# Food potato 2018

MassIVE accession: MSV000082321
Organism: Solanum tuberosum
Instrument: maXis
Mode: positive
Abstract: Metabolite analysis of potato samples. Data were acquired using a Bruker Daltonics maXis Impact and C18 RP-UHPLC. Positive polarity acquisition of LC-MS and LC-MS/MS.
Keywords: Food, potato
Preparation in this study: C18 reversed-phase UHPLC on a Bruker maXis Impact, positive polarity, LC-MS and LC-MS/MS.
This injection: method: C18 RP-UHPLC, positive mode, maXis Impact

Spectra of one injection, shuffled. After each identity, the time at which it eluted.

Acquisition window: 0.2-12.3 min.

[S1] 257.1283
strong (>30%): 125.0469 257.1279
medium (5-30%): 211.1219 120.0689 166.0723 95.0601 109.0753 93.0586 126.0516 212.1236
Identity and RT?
The ion is C15H17N2O2+. It comes off at 180 s.
Annotated peaks: 95.0601 C5H7N2+ | 109.0753 C6H9N2+ | 211.1219 C14H15N2+ (loss of CH2O2) | 257.1279 C15H17N2O2+ precursor

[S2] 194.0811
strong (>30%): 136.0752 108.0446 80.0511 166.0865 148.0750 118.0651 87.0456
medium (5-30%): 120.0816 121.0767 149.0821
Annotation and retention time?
The ion is C10H12NO3+. It comes off at 137 s.
Annotated peaks: 108.0446 C6H6NO+ (loss of C4H6O2) | 118.0651 C8H8N+ (loss of C2H4O3) | 120.0816 C8H10N+ (loss of C2H2O3) | 136.0752 C8H10NO+ (loss of C2H2O2) | 148.0750 C9H10NO+ (loss of CH2O2) | 166.0865 C9H12NO2+ (loss of CO)

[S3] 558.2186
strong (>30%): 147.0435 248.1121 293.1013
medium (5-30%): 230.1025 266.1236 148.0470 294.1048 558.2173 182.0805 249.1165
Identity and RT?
C25H36NO13+; most likely C25H35NO13 as [M+H]+. No structure assigned. It comes off at 172 s.
Annotated peaks: 147.0435 C9H7O2+ | 182.0805 C9H12NO3+ | 230.1025 C10H16NO5+ | 248.1121 C10H18NO6+ | 266.1236 C10H20NO7+ | 293.1013 C15H17O6+ | 558.2173 C25H36NO13+ precursor

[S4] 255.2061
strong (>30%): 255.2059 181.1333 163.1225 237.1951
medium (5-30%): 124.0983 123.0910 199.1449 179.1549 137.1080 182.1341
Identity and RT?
The ion is C14H27N2O2+. It comes off at 163 s.
Annotated peaks: 123.0910 C7H11N2+ | 137.1080 C8H13N2+ | 179.1549 C11H19N2+ (loss of C3H8O2) | 181.1333 C10H17N2O+ (loss of C4H10O) | 199.1449 C10H19N2O2+ (loss of C4H8) | 237.1951 C14H25N2O+ (loss of H2O) | 255.2059 C14H27N2O2+ precursor

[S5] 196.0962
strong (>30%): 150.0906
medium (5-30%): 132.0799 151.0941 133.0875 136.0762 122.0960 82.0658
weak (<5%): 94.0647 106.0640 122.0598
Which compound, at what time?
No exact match. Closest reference: 5-acetyl-2,6-dimethyl-2,3-dihydro-1H-pyridin-4-one, CC(=O)C1=C(C)NC(C)CC1=O ([M+H]+ 168.1019), shifted by +27.9949 (+CO). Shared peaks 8, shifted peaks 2. Formula C10H13NO3, [M+H]+. The link is tentative. It comes off at 209 s.
Annotated peaks: 82.0658 C5H8N+ | 94.0647 C6H8N+ | 106.0640 C7H8N+ (loss of C3H6O3) | 122.0598 C7H8NO+ (loss of C3H6O2) | 122.0960 C8H12N+ (loss of C2H2O3) | 132.0799 C9H10N+ (loss of CH2O2 + H2O) | 136.0762 C8H10NO+ (loss of C2H4O2) | 150.0906 C9H12NO+ (loss of CH2O2)

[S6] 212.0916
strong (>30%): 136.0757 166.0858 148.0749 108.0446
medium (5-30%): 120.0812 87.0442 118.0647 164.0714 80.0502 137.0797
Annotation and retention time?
C10H14NO4+; most likely C10H13NO4 as [M+H]+. No structure assigned. It comes off at 138 s.
Candidates for C10H13NO4 [M+H]+, with the chance of each: 4-[2-formyl-5-(hydroxymethyl)pyrrol-1-yl]butanoic acid, O=Cc1ccc(CO)n1CCCC(=O)O: 0.33 | 2-[2-formyl-5-(hydroxymethyl)pyrrol-1-yl]butanoic acid, CCC(C(=O)O)n1c(C=O)ccc1CO: 0.04 | something else: 0.63
Annotated peaks: 80.0502 C5H6N+ | 87.0442 C4H7O2+ | 108.0446 C6H6NO+ | 118.0647 C8H8N+ (loss of C2H6O4) | 120.0812 C8H10N+ (loss of C2H4O4) | 136.0757 C8H10NO+ (loss of C2H4O3) | 148.0749 C9H10NO+ (loss of CH2O2 + H2O) | 164.0714 C9H10NO2+ (loss of CH4O2) | 166.0858 C9H12NO2+ (loss of CH2O2)

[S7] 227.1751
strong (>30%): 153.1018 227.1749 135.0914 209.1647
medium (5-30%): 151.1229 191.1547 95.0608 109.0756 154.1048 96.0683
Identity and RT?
The ion is C12H23N2O2+. Class: Azoles. It comes off at 67 s.
Annotated peaks: 95.0608 C5H7N2+ | 109.0756 C6H9N2+ | 151.1229 C9H15N2+ (loss of C3H8O2) | 153.1018 C8H13N2O+ (loss of C4H10O) | 191.1547 C12H19N2+ (loss of 2 H2O) | 209.1647 C12H21N2O+ (loss of H2O) | 227.1749 C12H23N2O2+ precursor

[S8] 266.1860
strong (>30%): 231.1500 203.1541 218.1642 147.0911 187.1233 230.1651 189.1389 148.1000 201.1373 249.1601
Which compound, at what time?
Ion formula probably C14H24N3O2+. It comes off at 86 s.
Annotated peaks: 187.1233 C12H15N2+ (loss of C2H9NO2) | 189.1389 C12H17N2+ (loss of C2H7NO2) | 201.1373 C13H17N2+ (loss of CH7NO2) | 203.1541 C13H19N2+ (loss of CH5NO2) | 218.1642 C13H20N3+ (loss of CH4O2) | 230.1651 C14H20N3+ (loss of 2 H2O) | 231.1500 C14H19N2O+ (loss of H2O + NH3) | 249.1601 C14H21N2O2+ (loss of NH3)

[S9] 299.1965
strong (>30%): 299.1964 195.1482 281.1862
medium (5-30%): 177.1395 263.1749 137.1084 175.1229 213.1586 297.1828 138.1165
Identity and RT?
Ion C15H27N2O4+; neutral C15H26N2O4, RDBE 4; structure open. It comes off at 94 s.
Annotated peaks: 137.1084 C8H13N2+ | 177.1395 C11H17N2+ | 195.1482 C11H19N2O+ | 213.1586 C11H21N2O2+ (loss of C4H6O2) | 263.1749 C15H23N2O2+ (loss of 2 H2O) | 281.1862 C15H25N2O3+ (loss of H2O) | 299.1964 C15H27N2O4+ precursor

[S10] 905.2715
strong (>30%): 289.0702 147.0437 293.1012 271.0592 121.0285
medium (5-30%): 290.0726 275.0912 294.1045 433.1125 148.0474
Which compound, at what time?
C42H49O22+; most likely C42H48O22 as [M+H]+. No structure assigned. It comes off at 203 s.
Candidates for C42H48O22 [M+H]+, with the chance of each: CC1OC(OCC2OC(OC3=C(c4ccc(O)c(O)c4)OC4=CC(O)C=C(OC5OC(CO)C(O)C(O)C5O)C4=C3)C(O)C(O)C2O)C(O)C(O)C1OC(=O)C=Cc1ccc(O)cc1 (in silico): 0.13 | something else: 0.87
Annotated peaks: 121.0285 C7H5O2+ | 147.0437 C9H7O2+ | 271.0592 C15H11O5+ | 275.0912 C15H15O5+ | 289.0702 C15H13O6+ | 293.1012 C15H17O6+ | 433.1125 C21H21O10+

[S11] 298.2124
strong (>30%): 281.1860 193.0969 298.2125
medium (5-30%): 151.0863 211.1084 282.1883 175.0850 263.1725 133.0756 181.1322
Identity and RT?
The ion is C15H28N3O3+. It comes off at 120 s.
Annotated peaks: 133.0756 C8H9N2+ | 151.0863 C8H11N2O+ | 181.1322 C10H17N2O+ | 211.1084 C10H15N2O3+ (loss of C5H13N) | 263.1725 C15H23N2O2+ (loss of H2O + NH3) | 281.1860 C15H25N2O3+ (loss of NH3) | 298.2125 C15H28N3O3+ precursor

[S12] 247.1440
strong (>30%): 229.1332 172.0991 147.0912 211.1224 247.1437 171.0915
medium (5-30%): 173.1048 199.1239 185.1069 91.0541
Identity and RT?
The ion is C14H19N2O2+. It comes off at 74 s.
Annotated peaks: 91.0541 C7H7+ | 171.0915 C11H11N2+ (loss of C3H8O2) | 185.1069 C12H13N2+ (loss of C2H6O2) | 199.1239 C13H15N2+ (loss of CH4O2) | 211.1224 C14H15N2+ (loss of 2 H2O) | 229.1332 C14H17N2O+ (loss of H2O) | 247.1437 C14H19N2O2+ precursor

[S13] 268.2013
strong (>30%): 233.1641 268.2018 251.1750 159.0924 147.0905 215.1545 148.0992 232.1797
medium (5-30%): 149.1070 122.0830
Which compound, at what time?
C14H26N3O2+; most likely C14H25N3O2 as [M+H]+. No structure assigned. It comes off at 71 s.
Annotated peaks: 149.1070 C9H13N2+ | 215.1545 C14H19N2+ (loss of 2 H2O + NH3) | 232.1797 C14H22N3+ (loss of 2 H2O) | 233.1641 C14H21N2O+ (loss of H2O + NH3) | 251.1750 C14H23N2O2+ (loss of NH3) | 268.2018 C14H26N3O2+ precursor

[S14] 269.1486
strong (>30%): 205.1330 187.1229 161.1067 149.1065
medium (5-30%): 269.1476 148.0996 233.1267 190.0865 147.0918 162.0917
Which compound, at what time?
C13H21N2O4+; most likely C13H20N2O4 as [M+H]+. No structure assigned. It comes off at 152 s.
Annotated peaks: 149.1065 C9H13N2+ | 161.1067 C10H13N2+ | 162.0917 C10H12NO+ | 187.1229 C12H15N2+ (loss of CH6O4) | 190.0865 C11H12NO2+ (loss of C2H9NO2) | 205.1330 C12H17N2O+ (loss of CH2O2 + H2O) | 233.1267 C13H17N2O2+ (loss of 2 H2O) | 269.1476 C13H21N2O4+ precursor

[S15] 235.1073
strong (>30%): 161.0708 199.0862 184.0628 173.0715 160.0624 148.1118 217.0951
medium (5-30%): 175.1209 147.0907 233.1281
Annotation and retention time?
C12H15N2O3+; most likely C12H14N2O3 as [M+H]+. No structure assigned. It comes off at 151 s.
Annotated peaks: 148.1118 C10H14N+ (loss of C2HNO3) | 161.0708 C9H9N2O+ (loss of C3H6O2) | 173.0715 C10H9N2O+ (loss of C2H6O2) | 199.0862 C12H11N2O+ (loss of 2 H2O) | 217.0951 C12H13N2O2+ (loss of H2O)

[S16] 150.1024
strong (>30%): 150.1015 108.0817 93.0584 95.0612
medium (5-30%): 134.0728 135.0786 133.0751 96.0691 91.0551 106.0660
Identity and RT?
C8H12N3+; most likely C8H11N3 as [M+H]+. No structure assigned. It comes off at 73 s.
Candidates for C8H11N3 [M+H]+, with the chance of each: 4-[(1Z)-buta-1,3-dienyl]-5-methyl-1H-imidazol-2-amine, C=CC=Cc1nc(N)[nH]c1C: 0.07 | 4-ethylidene-5-prop-2-enylidene-1H-imidazol-2-amine, C=CC=c1[nH]c(N)nc1=CC: 0.06 | something else: 0.87
Annotated peaks: 91.0551 C7H7+ (loss of CH5N3) | 95.0612 C5H7N2+ (loss of C3H5N) | 106.0660 C7H8N+ (loss of CH4N2) | 108.0817 C7H10N+ (loss of CH2N2) | 133.0751 C8H9N2+ (loss of NH3) | 150.1015 C8H12N3+ precursor

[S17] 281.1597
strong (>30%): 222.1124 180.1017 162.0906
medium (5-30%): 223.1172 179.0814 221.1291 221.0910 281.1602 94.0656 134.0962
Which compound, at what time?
Formula C13H20N4O3 ([M+H]+), rings plus double bonds: 6. No structure assigned. It comes off at 155 s.
Annotated peaks: 94.0656 C6H8N+ | 134.0962 C9H12N+ | 162.0906 C10H12NO+ | 179.0814 C9H11N2O2+ | 180.1017 C10H14NO2+ | 221.0910 C11H13N2O3+ (loss of C2H8N2) | 221.1291 C12H17N2O2+ (loss of CH4N2O) | 222.1124 C12H16NO3+ (loss of CH5N3) | 281.1602 C13H21N4O3+ precursor

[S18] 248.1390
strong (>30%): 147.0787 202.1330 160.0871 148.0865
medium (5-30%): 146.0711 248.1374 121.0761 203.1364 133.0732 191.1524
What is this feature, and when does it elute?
C13H18N3O2+; most likely C13H17N3O2 as [M+H]+. No structure assigned. It comes off at 198 s.
Annotated peaks: 121.0761 C7H9N2+ | 146.0711 C8H8N3+ | 148.0865 C8H10N3+ | 160.0871 C9H10N3+ (loss of C4H8O2) | 202.1330 C12H16N3+ (loss of CH2O2) | 248.1374 C13H18N3O2+ precursor

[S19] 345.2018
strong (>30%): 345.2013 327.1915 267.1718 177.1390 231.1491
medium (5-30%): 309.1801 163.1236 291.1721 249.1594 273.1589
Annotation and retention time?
C16H29N2O6+; most likely C16H28N2O6 as [M+H]+. No structure assigned. Class: Diazines. It comes off at 138 s.
Annotated peaks: 163.1236 C10H15N2+ | 177.1390 C11H17N2+ | 231.1491 C14H19N2O+ | 249.1594 C14H21N2O2+ (loss of C2H8O4) | 267.1718 C14H23N2O3+ (loss of C2H6O3) | 273.1589 C16H21N2O2+ (loss of H8O4) | 291.1721 C16H23N2O3+ (loss of 3 H2O) | 309.1801 C16H25N2O4+ (loss of 2 H2O) | 327.1915 C16H27N2O5+ (loss of H2O) | 345.2013 C16H29N2O6+ precursor

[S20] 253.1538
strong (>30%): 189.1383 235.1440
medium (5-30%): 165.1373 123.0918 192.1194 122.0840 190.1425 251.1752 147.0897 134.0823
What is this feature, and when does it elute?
C13H21N2O3+; most likely C13H20N2O3 as [M+H]+. No structure assigned. It comes off at 159 s.
Annotated peaks: 123.0918 C7H11N2+ | 134.0823 C5H12NO3+ | 165.1373 C10H17N2+ (loss of C3H4O3) | 189.1383 C12H17N2+ (loss of CH2O2 + H2O) | 235.1440 C13H19N2O2+ (loss of H2O)

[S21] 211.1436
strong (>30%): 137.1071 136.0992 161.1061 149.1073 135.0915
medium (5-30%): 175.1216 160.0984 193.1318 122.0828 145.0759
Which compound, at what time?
The ion is C11H19N2O2+. Class: Diazines. It comes off at 162 s.
Annotated peaks: 137.1071 C8H13N2+ (loss of C3H6O2) | 145.0759 C9H9N2+ (loss of C2H10O2) | 149.1073 C9H13N2+ (loss of C2H6O2) | 161.1061 C10H13N2+ (loss of CH6O2) | 175.1216 C11H15N2+ (loss of 2 H2O) | 193.1318 C11H17N2O+ (loss of H2O)

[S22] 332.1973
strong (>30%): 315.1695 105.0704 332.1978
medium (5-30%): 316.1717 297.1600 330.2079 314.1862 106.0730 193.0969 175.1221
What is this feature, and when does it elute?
The ion is C18H26N3O3+. It comes off at 142 s.
Annotated peaks: 105.0704 C8H9+ | 175.1221 C11H15N2+ | 193.0969 C10H13N2O2+ | 297.1600 C18H21N2O2+ (loss of H2O + NH3) | 314.1862 C18H24N3O2+ (loss of H2O) | 315.1695 C18H23N2O3+ (loss of NH3) | 332.1978 C18H26N3O3+ precursor

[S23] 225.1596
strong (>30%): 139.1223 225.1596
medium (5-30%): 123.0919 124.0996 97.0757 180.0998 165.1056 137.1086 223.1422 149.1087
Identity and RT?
C12H21N2O2+; most likely C12H20N2O2 as [M+H]+. No structure assigned. It comes off at 95 s.
Annotated peaks: 97.0757 C5H9N2+ | 123.0919 C7H11N2+ | 137.1086 C8H13N2+ (loss of C4H8O2) | 139.1223 C8H15N2+ (loss of C4H6O2) | 225.1596 C12H21N2O2+ precursor

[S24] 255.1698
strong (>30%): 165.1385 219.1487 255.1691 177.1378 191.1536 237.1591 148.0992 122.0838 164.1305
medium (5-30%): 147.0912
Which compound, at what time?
C13H23N2O3+; most likely C13H22N2O3 as [M+H]+. No structure assigned. It comes off at 196 s.
Annotated peaks: 165.1385 C10H17N2+ (loss of C3H6O3) | 177.1378 C11H17N2+ (loss of C2H6O3) | 191.1536 C12H19N2+ (loss of CH2O2 + H2O) | 219.1487 C13H19N2O+ (loss of 2 H2O) | 237.1591 C13H21N2O2+ (loss of H2O) | 255.1691 C13H23N2O3+ precursor

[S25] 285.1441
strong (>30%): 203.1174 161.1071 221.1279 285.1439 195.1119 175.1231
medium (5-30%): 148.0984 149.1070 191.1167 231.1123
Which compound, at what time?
C13H21N2O5+; most likely C13H20N2O5 as [M+H]+. No structure assigned. It comes off at 91 s.
Annotated peaks: 149.1070 C9H13N2+ | 161.1071 C10H13N2+ | 175.1231 C11H15N2+ | 191.1167 C11H15N2O+ (loss of C2H6O4) | 195.1119 C10H15N2O2+ (loss of C3H6O3) | 203.1174 C12H15N2O+ (loss of CH6O4) | 221.1279 C12H17N2O2+ (loss of CH2O2 + H2O) | 231.1123 C13H15N2O2+ (loss of 3 H2O) | 285.1439 C13H21N2O5+ precursor

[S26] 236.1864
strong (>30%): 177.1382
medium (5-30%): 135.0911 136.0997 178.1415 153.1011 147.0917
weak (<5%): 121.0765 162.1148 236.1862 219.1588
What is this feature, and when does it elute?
C12H22N5+; most likely C12H21N5 as [M+H]+. No structure assigned. It comes off at 165 s.
Annotated peaks: 177.1382 C11H17N2+ (loss of CH5N3) | 236.1862 C12H22N5+ precursor
